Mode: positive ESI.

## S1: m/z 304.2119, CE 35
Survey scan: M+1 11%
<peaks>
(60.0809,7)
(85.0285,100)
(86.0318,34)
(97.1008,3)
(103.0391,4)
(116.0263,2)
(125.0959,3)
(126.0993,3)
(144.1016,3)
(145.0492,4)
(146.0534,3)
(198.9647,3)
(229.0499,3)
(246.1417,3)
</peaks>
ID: Peaks explained: 145.0492 C6H9O4+, 103.0391 C4H7O3+, 85.0285 C4H5O2+, 60.0809 C3H10N+. [M+H]+ of CAR 8:0;O, C15H29NO5 (rule-based lipid annotation). RT 439 s.

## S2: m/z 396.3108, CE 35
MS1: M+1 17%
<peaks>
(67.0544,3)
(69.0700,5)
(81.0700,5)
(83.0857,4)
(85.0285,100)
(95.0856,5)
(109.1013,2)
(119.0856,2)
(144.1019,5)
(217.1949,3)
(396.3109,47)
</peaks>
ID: Fragments: 95.0856 C7H11+, 85.0285 C4H5O2+, 69.0700 C5H9+. [M+H]+ of CAR 16:2, C23H41NO4 (rule-based lipid annotation). Double-bond position and branching are not determined. RT 619 s.

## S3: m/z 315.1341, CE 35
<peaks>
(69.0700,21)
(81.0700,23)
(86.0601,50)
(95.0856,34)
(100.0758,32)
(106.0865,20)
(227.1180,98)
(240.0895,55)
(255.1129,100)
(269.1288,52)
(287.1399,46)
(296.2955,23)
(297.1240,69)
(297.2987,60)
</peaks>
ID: Peaks explained: 297.1240 C17H17N2O3+, 287.1399 C16H19N2O3+, 269.1288 C16H17N2O2+, 255.1129 C15H15N2O2+, 227.1180 C14H15N2O+, 86.0601 C4H8NO+. Ion C17H19N2O4+, likely [M+H]+ of C17H18N2O4; structure open. Confidence 0.82. RT 615 s.
Structure candidates for C17H18N2O4 [M+H]+, most likely first: C=CC1=C(C)C(=O)NC1=Cc1[nH]c(C=O)c(CCC(=O)O)c1C (0.09) | DMCM, CCc1c(C(=O)OC)ncc2[nH]c3cc(OC)c(OC)cc3c12 (0.05) | C=CC1=C(C)C(=Cc2[nH]c(C=O)c(CCC(=O)O)c2C)NC1=O (0.05) | none of these (0.81)

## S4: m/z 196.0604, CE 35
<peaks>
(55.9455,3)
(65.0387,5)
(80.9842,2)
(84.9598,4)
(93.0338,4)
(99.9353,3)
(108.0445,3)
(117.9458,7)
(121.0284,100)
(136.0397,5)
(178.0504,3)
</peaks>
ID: The ion is C9H10NO4+. Confidence 1.00. RT 413 s.

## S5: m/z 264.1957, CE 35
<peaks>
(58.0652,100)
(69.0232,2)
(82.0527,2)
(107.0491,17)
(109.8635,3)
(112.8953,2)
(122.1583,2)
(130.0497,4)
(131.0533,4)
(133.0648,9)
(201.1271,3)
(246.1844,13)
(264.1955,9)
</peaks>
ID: Peaks explained: 246.1844 C16H24NO+, 201.1271 C14H17O+, 133.0648 C9H9O+, 107.0491 C7H7O+, 58.0652 C3H8N+. Neutral formula C16H25NO2 ([M+H]+); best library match Desvenlafaxine, SMILES C1(O)(C(CN(C)C)c2ccc(O)cc2)CCCCC1. A positional isomer or stereoisomer could give the same spectrum. Belongs to Organic oxygen compounds / Organooxygen compounds. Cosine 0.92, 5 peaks. RT 374 s.

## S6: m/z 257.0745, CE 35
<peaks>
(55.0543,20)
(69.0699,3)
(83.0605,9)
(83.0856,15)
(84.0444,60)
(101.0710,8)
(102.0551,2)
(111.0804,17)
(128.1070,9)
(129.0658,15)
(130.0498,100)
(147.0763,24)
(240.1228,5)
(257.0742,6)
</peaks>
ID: The ion is C8H14N2NaO6+. Another ion of the same compound would help confirm this. Confidence 0.90. RT 446 s.

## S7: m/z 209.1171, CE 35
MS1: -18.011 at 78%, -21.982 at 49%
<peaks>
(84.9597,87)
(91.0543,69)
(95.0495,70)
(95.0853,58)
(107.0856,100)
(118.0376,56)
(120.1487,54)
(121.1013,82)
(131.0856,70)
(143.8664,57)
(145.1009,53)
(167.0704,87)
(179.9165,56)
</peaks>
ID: The ion is C12H17O3+. Confidence 0.91. RT 605 s.
Structure candidates for C12H16O3 [M+H]+, most likely first: O=C1CCC23CC(=O)OC2CCCC3C1 (0.10) | none of these (0.90)

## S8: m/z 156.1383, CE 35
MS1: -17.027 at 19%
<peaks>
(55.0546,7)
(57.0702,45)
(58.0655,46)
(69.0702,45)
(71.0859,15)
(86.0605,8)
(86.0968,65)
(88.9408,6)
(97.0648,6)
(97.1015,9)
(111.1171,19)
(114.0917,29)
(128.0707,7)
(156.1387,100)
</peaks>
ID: Main product ions: 86.0968 C5H12N+, 58.0655 C3H8N+, 57.0702 C4H9+. The ion is C9H18NO+. Confidence 1.00. RT 415 s.

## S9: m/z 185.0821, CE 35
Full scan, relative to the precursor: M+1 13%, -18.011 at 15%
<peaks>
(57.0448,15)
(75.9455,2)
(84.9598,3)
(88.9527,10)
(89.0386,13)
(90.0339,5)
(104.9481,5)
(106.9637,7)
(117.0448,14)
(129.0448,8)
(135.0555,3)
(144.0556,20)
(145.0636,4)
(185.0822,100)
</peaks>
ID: The ion is C10H9N4+. Confidence 0.99. RT 477 s.

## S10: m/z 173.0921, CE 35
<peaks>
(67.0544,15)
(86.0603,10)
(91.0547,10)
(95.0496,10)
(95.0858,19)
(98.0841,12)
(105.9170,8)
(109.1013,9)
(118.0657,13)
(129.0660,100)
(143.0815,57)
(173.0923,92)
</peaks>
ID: Assigned ions: 143.0815 C6H11N2O2+, 129.0660 C5H9N2O2+, 95.0496 C6H7O+, 86.0603 C4H8NO+, 67.0544 C5H7+. The ion is C7H13N2O3+. Confidence 0.98. RT 615 s.

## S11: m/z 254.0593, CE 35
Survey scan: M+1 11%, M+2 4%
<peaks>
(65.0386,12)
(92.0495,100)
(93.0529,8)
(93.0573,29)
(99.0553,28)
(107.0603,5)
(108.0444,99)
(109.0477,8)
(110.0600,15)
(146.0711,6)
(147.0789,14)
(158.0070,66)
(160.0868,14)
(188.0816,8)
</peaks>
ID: Ion C10H12N3O3S+, likely [M+H]+ of C10H11N3O3S; structure open. Class: Benzene and substituted derivatives. Confidence 1.00. RT 384 s.

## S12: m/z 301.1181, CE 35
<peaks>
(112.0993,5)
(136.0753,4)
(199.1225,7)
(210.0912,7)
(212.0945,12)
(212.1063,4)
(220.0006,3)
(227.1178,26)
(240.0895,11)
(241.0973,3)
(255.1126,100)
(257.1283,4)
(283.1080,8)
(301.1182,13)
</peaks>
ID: Peaks explained: 283.1080 C16H15N2O3+, 255.1126 C15H15N2O2+, 227.1178 C14H15N2O+. Ion C16H17N2O4+, likely [M+H]+ of C16H16N2O4; structure open. Confidence 0.89. RT 521 s.

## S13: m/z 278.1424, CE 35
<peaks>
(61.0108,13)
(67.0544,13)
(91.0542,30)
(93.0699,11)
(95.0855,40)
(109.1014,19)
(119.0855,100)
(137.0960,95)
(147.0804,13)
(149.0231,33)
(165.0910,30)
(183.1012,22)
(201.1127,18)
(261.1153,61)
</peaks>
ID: The ion is C12H24NO4S+. Confidence 0.99. RT 425 s.

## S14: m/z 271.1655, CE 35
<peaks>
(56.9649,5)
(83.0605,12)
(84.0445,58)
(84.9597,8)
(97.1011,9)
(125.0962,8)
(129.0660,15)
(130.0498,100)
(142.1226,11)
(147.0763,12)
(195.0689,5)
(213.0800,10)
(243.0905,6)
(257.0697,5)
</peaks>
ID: Ion C13H23N2O4+, likely [M+H]+ of C13H22N2O4; structure open. Class: Carboxylic acids and derivatives. Confidence 0.90. RT 578 s.

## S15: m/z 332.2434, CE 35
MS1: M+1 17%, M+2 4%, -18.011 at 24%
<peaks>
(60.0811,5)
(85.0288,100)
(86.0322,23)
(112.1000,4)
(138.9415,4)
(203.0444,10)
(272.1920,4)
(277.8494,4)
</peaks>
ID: Peaks explained: 85.0288 C4H5O2+, 60.0811 C3H10N+. acylcarnitine; CAR 10:0;O; C17H33NO5; [M+H]+. Only the carbons, unsaturation and extra oxygens of the chain are known. RT 591 s.

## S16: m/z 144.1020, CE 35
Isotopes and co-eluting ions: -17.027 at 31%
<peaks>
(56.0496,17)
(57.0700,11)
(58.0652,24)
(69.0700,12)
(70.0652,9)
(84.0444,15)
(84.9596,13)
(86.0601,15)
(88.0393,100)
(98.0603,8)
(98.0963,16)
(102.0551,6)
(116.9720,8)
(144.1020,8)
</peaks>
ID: The ion is C7H14NO2+. Confidence 0.99. RT 496 s.

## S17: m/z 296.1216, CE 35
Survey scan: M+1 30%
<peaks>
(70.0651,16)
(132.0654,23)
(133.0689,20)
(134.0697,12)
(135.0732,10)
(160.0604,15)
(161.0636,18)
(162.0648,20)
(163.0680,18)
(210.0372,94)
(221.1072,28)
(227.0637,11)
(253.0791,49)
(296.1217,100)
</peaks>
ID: Best structure, with high confidence: c1ccc2c(c1)N=C(N1CCNCC1)c1ccccc1S2 (C17H17N3S, [M+H]+). Class: Benzothiazepines. Confidence 1.00. RT 498 s.
Structure candidates for C17H17N3S [M+H]+, most likely first: c1ccc2c(c1)N=C(N1CCNCC1)c1ccccc1S2 (1.00) | none of these (0.00)

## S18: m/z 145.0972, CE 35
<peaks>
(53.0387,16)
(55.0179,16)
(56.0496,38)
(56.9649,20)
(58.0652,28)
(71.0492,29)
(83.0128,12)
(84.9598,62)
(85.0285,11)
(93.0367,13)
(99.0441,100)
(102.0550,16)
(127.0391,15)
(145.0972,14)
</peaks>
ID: Fragments: 99.0441 C5H7O2+, 56.0496 C3H6N+. The ion is C6H13N2O2+. Confidence 1.00. RT 382 s.

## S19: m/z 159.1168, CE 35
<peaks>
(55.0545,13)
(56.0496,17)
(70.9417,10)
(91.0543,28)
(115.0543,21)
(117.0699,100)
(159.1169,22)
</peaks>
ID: Assigned ions: 117.0699 C9H9+, 115.0543 C9H7+, 91.0543 C7H7+, 55.0545 C4H7+. The ion is C12H15+. Confidence 0.99. RT 596 s.

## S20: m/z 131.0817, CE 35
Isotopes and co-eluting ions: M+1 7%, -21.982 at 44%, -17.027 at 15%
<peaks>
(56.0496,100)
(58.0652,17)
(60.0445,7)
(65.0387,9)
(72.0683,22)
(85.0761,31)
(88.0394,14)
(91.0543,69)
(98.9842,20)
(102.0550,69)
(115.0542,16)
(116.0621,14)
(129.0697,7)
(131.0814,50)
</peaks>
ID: Ion C5H11N2O2+, likely [M+H]+ of C5H10N2O2; structure open. Class: Carboxylic acids and derivatives. Confidence 0.94. RT 619 s.
Structure candidates for C5H10N2O2 [M+H]+, most likely first: 2-imidazolidin-1-ylacetic acid, O=C(O)CN1CCNC1 (0.33) | piperazine-2-carboxylic acid, O=C(O)C1CNCCN1 (0.07) | none of these (0.60)

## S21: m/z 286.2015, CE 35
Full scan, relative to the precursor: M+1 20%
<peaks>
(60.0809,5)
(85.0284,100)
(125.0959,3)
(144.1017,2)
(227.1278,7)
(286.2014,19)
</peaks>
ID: The ion is C15H28NO4+. Class: Fatty Acyls. Confidence 1.00. RT 493 s.

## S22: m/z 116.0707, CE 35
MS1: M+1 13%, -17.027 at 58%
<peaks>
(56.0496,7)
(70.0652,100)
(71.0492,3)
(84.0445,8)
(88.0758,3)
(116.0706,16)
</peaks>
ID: Peaks explained: 84.0445 C4H6NO+, 70.0652 C4H8N+. The ion is C5H10NO2+. Class: Carboxylic acids and derivatives. Confidence 1.00. RT 477 s.

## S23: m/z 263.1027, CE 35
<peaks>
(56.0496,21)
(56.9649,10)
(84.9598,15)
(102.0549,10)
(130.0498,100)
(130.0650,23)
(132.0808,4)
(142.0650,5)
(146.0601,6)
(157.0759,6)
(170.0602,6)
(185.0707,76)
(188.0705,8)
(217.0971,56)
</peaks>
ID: Ion C13H15N2O4+, likely [M+H]+ of C13H14N2O4; structure open. Class: Carboxylic acids and derivatives. Confidence 0.97. RT 538 s.
Structure candidates for C13H14N2O4 [M+H]+, most likely first: 3-(1H-indol-3-yl)-2-(methoxycarbonylamino)propanoic acid, COC(=O)NC(Cc1c[nH]c2ccccc12)C(=O)O (0.23) | none of these (0.77)

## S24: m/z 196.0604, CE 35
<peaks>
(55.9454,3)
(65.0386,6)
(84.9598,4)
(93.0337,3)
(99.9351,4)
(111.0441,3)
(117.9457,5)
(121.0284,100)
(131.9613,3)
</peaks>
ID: The ion is C9H10NO4+. Confidence 1.00. RT 454 s.

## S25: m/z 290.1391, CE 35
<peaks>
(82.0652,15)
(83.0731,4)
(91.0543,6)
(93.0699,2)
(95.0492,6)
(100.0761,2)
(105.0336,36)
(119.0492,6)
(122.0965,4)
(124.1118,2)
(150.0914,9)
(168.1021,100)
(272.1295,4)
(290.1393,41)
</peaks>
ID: The precursor loses C7H6O2 (benzoic acid) to 168.1021. Marker ions: 105.0336 benzoyl. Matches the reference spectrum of Benzoylecgonine. Formula C16H19NO4, ion [M+H]+, structure CN1C2CCC1C(C(=O)O)C(OC(=O)c1ccccc1)C2. Compound class: Benzenoids > Benzene and substituted derivatives. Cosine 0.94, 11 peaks. RT 401 s.

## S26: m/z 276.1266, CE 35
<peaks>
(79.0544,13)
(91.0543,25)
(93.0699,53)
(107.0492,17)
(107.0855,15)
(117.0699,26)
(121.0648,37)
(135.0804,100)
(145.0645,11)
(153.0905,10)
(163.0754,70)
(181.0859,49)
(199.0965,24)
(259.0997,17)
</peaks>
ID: Main product ions: 181.0859 C10H13O3+, 163.0754 C10H11O2+, 135.0804 C9H11O+, 93.0699 C7H9+. The ion is C12H22NO4S+. Confidence 0.99. RT 379 s.

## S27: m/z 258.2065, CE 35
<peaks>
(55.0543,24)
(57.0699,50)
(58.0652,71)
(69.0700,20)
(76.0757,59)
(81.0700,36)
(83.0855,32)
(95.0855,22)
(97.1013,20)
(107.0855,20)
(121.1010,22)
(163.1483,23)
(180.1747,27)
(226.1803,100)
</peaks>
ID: The ion is C14H28NO3+. Confidence 0.99. RT 613 s.
Structure candidates for C14H27NO3 [M+H]+, most likely first: N-Lauroylglycine, CCCCCCCCCCCC(=O)NCC(=O)O (0.08) | 14-amino-14-oxotetradecanoic acid, NC(=O)CCCCCCCCCCCCC(=O)O (in silico) (0.04) | none of these (0.88)

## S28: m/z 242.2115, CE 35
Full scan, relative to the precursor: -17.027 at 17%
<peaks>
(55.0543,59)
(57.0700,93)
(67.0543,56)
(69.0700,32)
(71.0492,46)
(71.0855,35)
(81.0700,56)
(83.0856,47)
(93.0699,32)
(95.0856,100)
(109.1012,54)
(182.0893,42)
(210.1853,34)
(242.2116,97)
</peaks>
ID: Fragments: 95.0856 C7H11+, 57.0700 C4H9+, 55.0543 C4H7+. The ion is C14H28NO2+. Confidence 0.99. RT 614 s.

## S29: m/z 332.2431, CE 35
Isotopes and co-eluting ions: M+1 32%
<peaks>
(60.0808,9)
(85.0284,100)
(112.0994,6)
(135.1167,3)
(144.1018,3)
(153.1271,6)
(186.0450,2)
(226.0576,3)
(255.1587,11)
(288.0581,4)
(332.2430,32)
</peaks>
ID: Fragments are those of a acylcarnitine. Mass fits CAR 10:0;O, C17H33NO5, as [M+H]+. RT 465 s.

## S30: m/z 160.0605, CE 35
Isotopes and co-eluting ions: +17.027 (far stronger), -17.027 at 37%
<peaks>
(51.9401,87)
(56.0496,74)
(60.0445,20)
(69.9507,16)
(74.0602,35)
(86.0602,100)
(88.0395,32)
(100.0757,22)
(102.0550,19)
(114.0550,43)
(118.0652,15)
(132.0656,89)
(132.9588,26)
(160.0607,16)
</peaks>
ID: Fragment formulas: 132.0656 C5H10NO3+, 114.0550 C5H8NO2+, 88.0395 C3H6NO2+, 86.0602 C4H8NO+, 74.0602 C3H8NO+, 56.0496 C3H6N+. The ion is C6H10NO4+. Class: Carboxylic acids and derivatives. May be an in-source fragment. Confidence 1.00. RT 589 s.

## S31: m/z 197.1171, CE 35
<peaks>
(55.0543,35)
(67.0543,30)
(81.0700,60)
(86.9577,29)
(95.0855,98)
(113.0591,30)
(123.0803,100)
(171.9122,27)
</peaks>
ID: The ion is C11H17O3+. Confidence 0.99. RT 606 s.

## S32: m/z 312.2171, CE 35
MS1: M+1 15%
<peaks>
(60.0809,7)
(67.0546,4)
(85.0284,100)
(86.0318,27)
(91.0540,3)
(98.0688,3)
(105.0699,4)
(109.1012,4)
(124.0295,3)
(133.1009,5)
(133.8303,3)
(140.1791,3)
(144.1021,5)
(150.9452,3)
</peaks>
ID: Fragment formulas: 85.0284 C4H5O2+, 60.0809 C3H10N+. The ion is C17H30NO4+. Confidence 1.00. RT 572 s.

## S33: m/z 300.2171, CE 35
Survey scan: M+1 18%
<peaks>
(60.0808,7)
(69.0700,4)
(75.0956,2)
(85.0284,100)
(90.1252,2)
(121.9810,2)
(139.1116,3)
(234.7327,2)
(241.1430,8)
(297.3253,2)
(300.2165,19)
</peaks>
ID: [M+H]+ of CAR 9:1, C16H29NO4 (rule-based lipid annotation). RT 557 s.

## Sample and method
Instrument: Thermo Orbitrap ID-X tribrid
Study design: Plasma metabolomics of adult COVID-19 patients to find metabolite changes linked to disease severity (non-severe outpatients versus severe hospitalized patients).
Run type: pooled QC
Sample metadata: chromatography: Reversed phase; Thermo Accucore C18 (100 2.1mm, 2.6um); material: Blood (plasma)
Title: Metabolomics of COVID patients
Accession: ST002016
